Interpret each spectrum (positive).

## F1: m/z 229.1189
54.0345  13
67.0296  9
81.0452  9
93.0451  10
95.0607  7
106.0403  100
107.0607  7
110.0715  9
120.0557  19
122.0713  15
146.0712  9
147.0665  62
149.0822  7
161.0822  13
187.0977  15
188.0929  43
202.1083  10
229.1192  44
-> The ion is C11H13N6+. This ion alone may not settle the call. Observed at 1067 s.
Assigned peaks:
- 54.0345 C3H4N+
- 67.0296 C3H3N2+
- 81.0452 C4H5N2+
- 93.0451 C5H5N2+
- 95.0607 C5H7N2+
- 106.0403 C5H4N3+
- 107.0607 C6H7N2+
- 110.0715 C5H8N3+
- 120.0557 C6H6N3+
- 122.0713 C6H8N3+
- 146.0712 C8H8N3+
- 147.0665 C7H7N4+
- 149.0822 C7H9N4+
- 161.0822 C8H9N4+
- 187.0977 C10H11N4+
- 188.0929 C9H10N5+
- 229.1192 C11H13N6+ precursor

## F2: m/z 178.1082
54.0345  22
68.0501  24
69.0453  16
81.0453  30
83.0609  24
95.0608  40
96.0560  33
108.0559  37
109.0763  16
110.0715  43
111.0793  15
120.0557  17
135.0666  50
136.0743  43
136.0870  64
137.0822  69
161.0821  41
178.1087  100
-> The ion is C8H12N5+. Observed at 1067 s.
Assigned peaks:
- 54.0345 C3H4N+
- 68.0501 C4H6N+
- 69.0453 C3H5N2+
- 81.0453 C4H5N2+
- 83.0609 C4H7N2+
- 95.0608 C5H7N2+
- 96.0560 C4H6N3+
- 108.0559 C5H6N3+
- 109.0763 C6H9N2+
- 110.0715 C5H8N3+
- 120.0557 C6H6N3+
- 135.0666 C6H7N4+
- 136.0743 C6H8N4+•
- 136.0870 C7H10N3+
- 137.0822 C6H9N4+
- 161.0821 C8H9N4+
- 178.1087 C8H12N5+ precursor

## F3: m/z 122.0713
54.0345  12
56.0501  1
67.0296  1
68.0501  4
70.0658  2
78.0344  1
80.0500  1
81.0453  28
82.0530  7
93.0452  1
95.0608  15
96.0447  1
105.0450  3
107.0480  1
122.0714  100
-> The ion is C6H8N3+. Observed at 1067 s.
Assigned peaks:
- 54.0345 C3H4N+
- 68.0501 C4H6N+
- 81.0453 C4H5N2+
- 95.0608 C5H7N2+
- 105.0450 C6H5N2+
- 122.0714 C6H8N3+ precursor

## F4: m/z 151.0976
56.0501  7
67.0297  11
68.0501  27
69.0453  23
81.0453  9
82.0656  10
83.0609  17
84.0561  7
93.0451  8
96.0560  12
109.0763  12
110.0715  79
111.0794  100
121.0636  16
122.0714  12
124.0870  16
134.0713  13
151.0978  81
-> The ion is C7H11N4+. Observed at 1069 s.
Assigned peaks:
- 56.0501 C3H6N+
- 67.0297 C3H3N2+
- 68.0501 C4H6N+
- 69.0453 C3H5N2+
- 81.0453 C4H5N2+
- 82.0656 C5H8N+
- 83.0609 C4H7N2+
- 84.0561 C3H6N3+
- 93.0451 C5H5N2+
- 96.0560 C4H6N3+
- 109.0763 C6H9N2+
- 110.0715 C5H8N3+
- 121.0636 C6H7N3+•
- 122.0714 C6H8N3+
- 124.0870 C6H10N3+
- 134.0713 C7H8N3+
- 151.0978 C7H11N4+ precursor

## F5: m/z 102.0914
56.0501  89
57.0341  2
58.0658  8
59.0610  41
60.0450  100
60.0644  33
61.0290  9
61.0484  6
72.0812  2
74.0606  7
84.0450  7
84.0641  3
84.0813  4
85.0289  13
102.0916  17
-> The ion is C5H12NO+. Observed at 1066 s.
Assigned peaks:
- 56.0501 C3H6N+
- 58.0658 C3H8N+
- 60.0450 C2H6NO+
- 74.0606 C3H8NO+
- 102.0916 C5H12NO+ precursor

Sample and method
Sample origin: Arabidopsis thaliana
Acquired on: Q Exactive
Sample metadata: extract: methanol-water (1:1); genotype: wild type (Col); setting: ambient light; material: leaves; treatment: wounding; method: C18 reverse phase, positive ESI, Q Exactive; time: 0 h after wounding
Study: Athaliana WT mutant 0-6h positive mode
